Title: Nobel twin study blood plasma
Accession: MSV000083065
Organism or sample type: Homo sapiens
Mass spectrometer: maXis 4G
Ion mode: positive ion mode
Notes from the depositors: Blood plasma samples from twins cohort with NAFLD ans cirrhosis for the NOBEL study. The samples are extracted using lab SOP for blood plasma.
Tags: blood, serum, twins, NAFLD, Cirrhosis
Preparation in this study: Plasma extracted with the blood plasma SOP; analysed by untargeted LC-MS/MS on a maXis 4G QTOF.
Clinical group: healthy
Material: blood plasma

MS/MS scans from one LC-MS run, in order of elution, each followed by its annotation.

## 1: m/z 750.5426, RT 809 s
184.0751,100
609.5211,36
747.5248,31
750.5417,18 C43H77NO7P+ (precursor)
568.5042,16
610.5328,13 C37H73NO3P+
120.9664,13
748.5331,10
164.0086,8
86.0959,6 C5H12N+
746.5076,6
692.4921,6
611.5340,5
279.2669,5
704.4725,5
125.0023,5
361.2690,5
392.2893,5
693.5032,5
747.6002,4
390.2785,4
385.2734,4
Best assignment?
Composition C43H77NO7P+; not identified further. Class: Glycerophospholipids. (p = 0.97)

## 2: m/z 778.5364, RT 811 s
184.0748,100 C5H15NO4P+
125.0010,7 C2H6O4P+
778.5340,6 C44H77NO8P+ (precursor)
185.0783,6
146.9840,4
86.0977,3
776.5565,2
636.5416,2
635.5452,1
775.5771,1
693.9975,1
Best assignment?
C44H77NO8P+; most likely C44H76NO8P as [M+H]+. No structure assigned. Class: Glycerophospholipids. (p = 0.97)

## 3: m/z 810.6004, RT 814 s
184.0748,100 C5H15NO4P+
810.6017,20 C46H85NO8P+ (precursor)
807.5696,10
806.5666,6
125.0002,5 C2H6O4P+
808.5849,5
185.0804,5
146.9830,4
86.0975,4
751.5717,1
Which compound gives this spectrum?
C46H85NO8P+; most likely C46H84NO8P as [M+H]+. No structure assigned. Class: Glycerophospholipids. (p = 0.98)

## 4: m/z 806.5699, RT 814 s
184.0744,100 C5H15NO4P+
806.5672,11 C46H81NO8P+ (precursor)
124.9997,8 C2H6O4P+
146.9826,8
804.5536,8
86.0973,6 C5H12N+
185.0782,5
802.5414,2
621.4843,2
803.5408,2
599.5176,2
624.5003,1
283.9978,1
745.4794,1
619.4763,1
166.0664,1
186.0807,1
803.6442,1
Identity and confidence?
C46H81NO8P+; most likely C46H80NO8P as [M+H]+. No structure assigned. Class: Glycerophospholipids. (p = 0.93)

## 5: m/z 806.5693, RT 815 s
184.0746,100 C5H15NO4P+
806.5715,12 C46H81NO8P+ (precursor)
125.0000,8 C2H6O4P+
804.5576,8
146.9820,7
86.0975,3
802.5334,3
185.0777,3
803.5417,2
599.5042,2
803.5863,2
745.4815,2
621.4844,2
623.4978,1
568.5095,1
627.5515,1
Which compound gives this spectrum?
C46H81NO8P+; most likely C46H80NO8P as [M+H]+. No structure assigned. Class: Glycerophospholipids. (p = 0.94)

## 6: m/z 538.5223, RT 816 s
264.2707,100 C18H34N+
520.5093,72 C34H66NO2+ (loss of H2O)
521.5165,28
282.2810,27 C18H36NO+
236.2384,27 C16H30N+
265.2750,17
502.5127,10
252.2723,9
489.8164,9
283.2885,8
237.2365,7
144.0910,7
284.8125,6
247.2430,6 C18H31+
503.5033,5
119.0842,5
522.5098,5
299.3113,5
250.2580,5
337.0558,5
200.8705,4
253.2705,4
Best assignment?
Cer 18:1;O2/16:0, C34H67NO3, [M+H]+; ceramide by its class-specific fragments.

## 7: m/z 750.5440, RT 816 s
184.0751,100
361.2765,52 C23H37O3+
747.5155,46
750.5454,44 C43H77NO7P+ (precursor)
609.5267,41 C41H69O3+
390.2779,38 C20H41NO4P+
610.5261,19
568.5024,16
387.2944,15
748.5186,14
146.9826,13
746.5257,12
292.3041,12
362.2868,10
569.5102,10
81.0712,10 C6H9+
484.2824,9 C25H43NO6P+
125.0017,8 C2H6O4P+
279.2708,8 C19H35O+
747.6183,8
121.1019,7 C9H13+
123.1178,7 C9H15+
Identity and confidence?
Composition C43H77NO7P+; not identified further. Class: Glycerophospholipids. (p = 1.00)

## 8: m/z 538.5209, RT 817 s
264.2698,100 C18H34N+
520.5134,45 C34H66NO2+ (loss of H2O)
521.5128,25
282.2807,21 C18H36NO+
265.2745,17
236.2383,9 C16H30N+
502.5019,8 C34H64NO+ (loss of 2 H2O)
489.8109,8
283.2809,8
224.2366,6 C15H30N+
503.4997,5
252.2672,5
284.2971,5 C18H38NO+
521.4561,5
491.5145,4
490.5074,4
95.0855,4 C7H11+
522.5172,3
520.4653,3
522.5557,3
254.2521,3
490.7982,3
What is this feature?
Head-group and chain ions give ceramide: Cer 18:1;O2/16:0, C34H67NO3, [M+H]+.

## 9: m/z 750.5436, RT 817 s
184.0745,100 C5H15NO4P+
361.2761,61 C23H37O3+
750.5435,35 C43H77NO7P+ (precursor)
747.5142,26
390.2774,22 C20H41NO4P+
362.2779,20
568.5028,20
387.2872,19
610.5292,16
609.5319,16 C41H69O3+
391.2797,11
292.3003,11 C20H38N+
125.0017,10 C2H6O4P+
569.5134,10
146.9835,9
746.5164,8
164.0109,8 C4H7NO4P+
364.2630,8
484.2783,7
748.5166,7
95.0858,6 C7H11+
81.0710,6 C6H9+
Identity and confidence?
Composition C43H77NO7P+; not identified further. Class: Glycerophospholipids. (p = 1.00)

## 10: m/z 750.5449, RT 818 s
184.0753,100
361.2762,71 C23H37O3+
609.5197,37
390.2807,33
750.5460,32 C43H77NO7P+ (precursor)
747.5125,31
387.2933,29 C25H39O3+
119.0856,24 C9H11+
610.5248,22
362.2807,18
568.5072,17
129.0570,16
125.0005,14 C2H6O4P+
81.0710,13 C6H9+
133.1019,12 C10H13+
569.5126,12
107.0862,11 C8H11+
120.9657,10
86.0965,9 C5H12N+
121.1042,8
748.5151,8
97.1023,8 C7H13+
Which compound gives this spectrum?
Composition C43H77NO7P+; not identified further. (p = 1.00)

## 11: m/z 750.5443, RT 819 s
361.2754,100 C23H37O3+
184.0736,76 C5H15NO4P+
750.5430,68 C43H77NO7P+ (precursor)
390.2801,47
609.5217,43
747.5139,25
387.2902,24 C25H39O3+
362.2795,21
484.2835,15 C25H43NO6P+
610.5329,14 C37H73NO3P+
568.5093,14 C38H66NO2+
391.2872,12 C24H39O4+
388.2912,11
364.2674,10 C25H34NO+
746.5148,9
748.5070,9
133.1023,9 C10H13+
119.0858,8 C9H11+
93.0702,8 C7H9+
124.9999,8 C2H6O4P+
611.5316,7
95.0862,7 C7H11+
Best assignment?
Composition C43H77NO7P+; not identified further. Class: Glycerophospholipids. (p = 1.00)

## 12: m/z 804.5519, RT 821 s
184.0744,100 C5H15NO4P+
804.5514,25 C46H79NO8P+ (precursor)
146.9819,17
185.0749,8
621.4885,8
802.5376,6
599.5059,6 C39H67O4+
125.0006,5 C2H6O4P+
622.4886,4
745.4766,4
86.0977,4
746.4854,2
801.6086,2
619.4665,2
600.5119,1
266.9937,1
502.3300,1
166.0649,1
284.0032,1
121.1035,1
107.0850,1
83.0878,1
Which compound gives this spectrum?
Lipid PC 38:7 (C46H78NO8P, [M+H]+); chains and positions are not fixed. (p = 0.94)

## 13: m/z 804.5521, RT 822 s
184.0747,100 C5H15NO4P+
804.5479,23
146.9827,22
621.4866,6
802.5403,5
599.5070,4 C39H67O4+
185.0775,4
125.0002,3
86.0980,3
622.4924,3
745.4786,3
601.5161,2
600.5079,1
623.5060,1
98.9825,1
627.5352,1
284.0034,1
619.4626,1
801.6254,1
164.0133,1
Annotation?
Lipid PC 38:7 (C46H78NO8P, [M+H]+); chains and positions are not fixed. (p = 0.94)

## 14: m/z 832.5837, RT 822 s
184.0737,100
832.5883,44 C46H84NNaO8P+ (precursor)
146.9828,22 C2H5NaO4P+
649.5150,15
95.0863,9 C7H11+
828.5524,7
125.0019,7
186.0770,6
829.5848,6
764.5586,5
649.5671,5
148.9881,5
549.2989,4 C28H47NaO7P+
830.5648,4
650.5103,4
768.4809,3
528.5090,3
829.4682,3
769.4810,3
828.4487,3
96.0869,3
773.5220,3
What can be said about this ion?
Composition C46H84NNaO8P+; not identified further. Class: Glycerophospholipids. Another ion of the same compound would help confirm this. (p = 0.98)

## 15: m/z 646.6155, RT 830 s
262.2530,100 C18H32N+
264.2716,43 C18H34N+
628.6058,38 C42H78NO2+ (loss of H2O)
280.2646,34 C18H34NO+
643.5602,28
629.6098,26
263.2559,20
630.6111,20
643.6013,12
644.5641,11
252.2771,11
282.2794,10 C18H36NO+
641.5807,9
357.2650,8
549.9911,8
190.9091,8
123.9420,7
506.3538,7
644.6023,7
193.0061,7
181.0831,7
305.1945,7
Best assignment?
[M+H]+ of Cer 42:3;O2, C42H79NO3 (rule-based lipid annotation).

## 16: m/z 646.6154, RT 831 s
262.2549,100 C18H32N+
263.2605,44
628.6071,41 C42H78NO2+ (loss of H2O)
264.2692,33 C18H34N+
280.2663,31 C18H34NO+
629.6065,23
644.4989,16
643.6304,16
96.0932,15
643.5528,14
603.2612,13
283.1573,13
561.3188,12
642.6044,12
109.1061,11
646.6179,11 C42H80NO3+ (precursor)
233.1539,11 C15H21O2+
643.5884,10
83.0851,10 C6H11+
317.1217,10
382.1539,10
469.3618,10
What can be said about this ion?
C42H80NO3+; most likely C42H79NO3 as [M+H]+. No structure assigned. (p = 0.79)

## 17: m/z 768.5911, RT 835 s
184.0742,100 C5H15NO4P+
768.5899,39 C44H83NO7P+ (precursor)
185.0777,8
125.0008,6 C2H6O4P+
765.5471,5
766.5825,4
86.0955,2
164.0094,2
625.5237,2
729.4792,1
166.0634,1
764.5559,1
107.0884,1
146.9822,1
764.5267,1
730.4831,1
Annotation?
[M+H]+ of PC O-36:4, C44H82NO7P (rule-based lipid annotation). Only the total of carbons and double bonds is known.

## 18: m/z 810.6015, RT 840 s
184.0745,100 C5H15NO4P+
810.6027,47 C46H85NO8P+ (precursor)
125.0009,6 C2H6O4P+
185.0776,5
86.0973,3
806.5616,2
807.5713,2
146.9828,2
262.2566,1
What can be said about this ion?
Lipid: PC 38:4 (C46H84NO8P, [M+H]+).

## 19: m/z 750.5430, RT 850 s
184.0746,100 C5H15NO4P+
361.2748,42 C23H37O3+
390.2789,29
568.5123,20 C38H66NO2+
609.5357,16
692.4991,16
750.5510,15 C43H77NO7P+ (precursor)
387.2937,14
86.0954,12
362.2813,11 C19H41NO3P+
97.0650,10 C6H9O+
93.0707,9 C7H9+
484.2870,9 C25H43NO6P+
388.2931,7
95.0855,7 C7H11+
147.1167,7 C11H15+
81.0702,7 C6H9+
569.5004,6
125.0006,6 C2H6O4P+
293.3026,6
149.1340,6 C11H17+
185.0783,6
Which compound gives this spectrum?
Composition C43H77NO7P+; not identified further. Class: Glycerophospholipids. (p = 1.00)

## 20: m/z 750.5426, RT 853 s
184.0755,100
361.2727,41 C23H37O3+
750.5490,21 C43H77NO7P+ (precursor)
390.2810,18
609.5212,18
568.5096,15 C38H66NO2+
362.2791,13
610.5289,12
387.2952,9
569.5272,8
484.2917,8
748.5242,8
146.9826,7
124.9981,7
391.2773,6
693.4965,6
165.0913,5 C10H13O2+
95.0854,5 C7H11+
123.1178,4 C9H15+
692.5347,4
161.1373,4
131.0872,4 C10H11+
Annotation?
Composition C43H77NO7P+; not identified further. Class: Glycerophospholipids. (p = 1.00)

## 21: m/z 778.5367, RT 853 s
184.0745,100 C5H15NO4P+
125.0002,8 C2H6O4P+
778.5355,6 C44H77NO8P+ (precursor)
146.9829,4
185.0762,4
86.0969,4
595.4726,1
387.2944,1
Which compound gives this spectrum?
C44H77NO8P+; most likely C44H76NO8P as [M+H]+. No structure assigned. Class: Glycerophospholipids. (p = 0.97)

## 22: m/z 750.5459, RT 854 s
184.0734,100 C5H15NO4P+
361.2733,71 C23H37O3+
568.5156,39
569.5157,31
390.2737,29
387.2905,25 C25H39O3+
750.5522,23 C43H77NO7P+ (precursor)
692.4995,19 C40H71NO6P+ (loss of C3H6O)
86.0971,18 C5H12N+
609.5245,14
392.2905,14
364.2625,14
362.2809,13 C19H41NO3P+
203.1810,12 C15H23+
146.9822,11
123.0842,10
389.3004,10
693.4905,10 C40H70O7P+ (loss of C3H7N)
125.0007,9 C2H6O4P+
391.2865,9 C24H39O4+
747.3040,8
163.1514,8
What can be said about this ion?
Composition C43H77NO7P+; not identified further. Class: Glycerophospholipids. (p = 0.95)

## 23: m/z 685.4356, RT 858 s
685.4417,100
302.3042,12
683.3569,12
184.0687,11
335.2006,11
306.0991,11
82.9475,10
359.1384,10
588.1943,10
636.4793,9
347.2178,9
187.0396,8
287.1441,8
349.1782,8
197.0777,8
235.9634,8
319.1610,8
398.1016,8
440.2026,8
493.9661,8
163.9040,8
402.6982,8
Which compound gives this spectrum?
Unassigned.

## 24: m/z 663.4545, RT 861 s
495.2669,100 C30H40O4P+
663.4546,64 C42H64O4P+ (precursor)
327.0780,59 C18H16O4P+
439.2065,42 C26H32O4P+
607.4000,36
383.1428,30 C22H24O4P+
551.3326,24 C34H48O4P+
496.2707,24
328.0786,20
384.1482,17
608.3958,17
251.0487,12
440.2150,11
552.3306,9
553.3419,4
497.2769,4
308.1109,4
609.3967,3
130.0952,3
327.0396,3
221.0720,2
263.0576,2
Which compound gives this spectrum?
Level 3: C42H63O4P | [M+H]+ | Tris(2,4-di-tert-butylphenyl)phosphate or isomer | CC(C)(C)c1ccc(OP(=O)(Oc2ccc(C(C)(C)C)cc2C(C)(C)C)Oc2ccc(C(C)(C)C)cc2C(C)(C)C)c(C(C)(C)C)c1

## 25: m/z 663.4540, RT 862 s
495.2676,100 C30H40O4P+
663.4544,77 C42H64O4P+ (precursor)
439.2033,52 C26H32O4P+
551.3301,34 C34H48O4P+
327.0805,33
383.1418,33 C22H24O4P+
607.3945,27 C38H56O4P+ (loss of C4H8)
496.2697,23
552.3273,17
608.3947,16
251.0481,12
440.2085,12
384.1453,10
497.2792,8
328.0859,7
553.3391,6
147.1183,4
363.1746,3
441.2071,3
609.3922,2
307.1084,2
660.5375,2
What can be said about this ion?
[M+H]+, C42H63O4P, CC(C)(C)c1ccc(OP(=O)(Oc2ccc(C(C)(C)C)cc2C(C)(C)C)Oc2ccc(C(C)(C)C)cc2C(C)(C)C)c(C(C)(C)C)c1, Tris(2,4-di-tert-butylphenyl)phosphate [level 2]
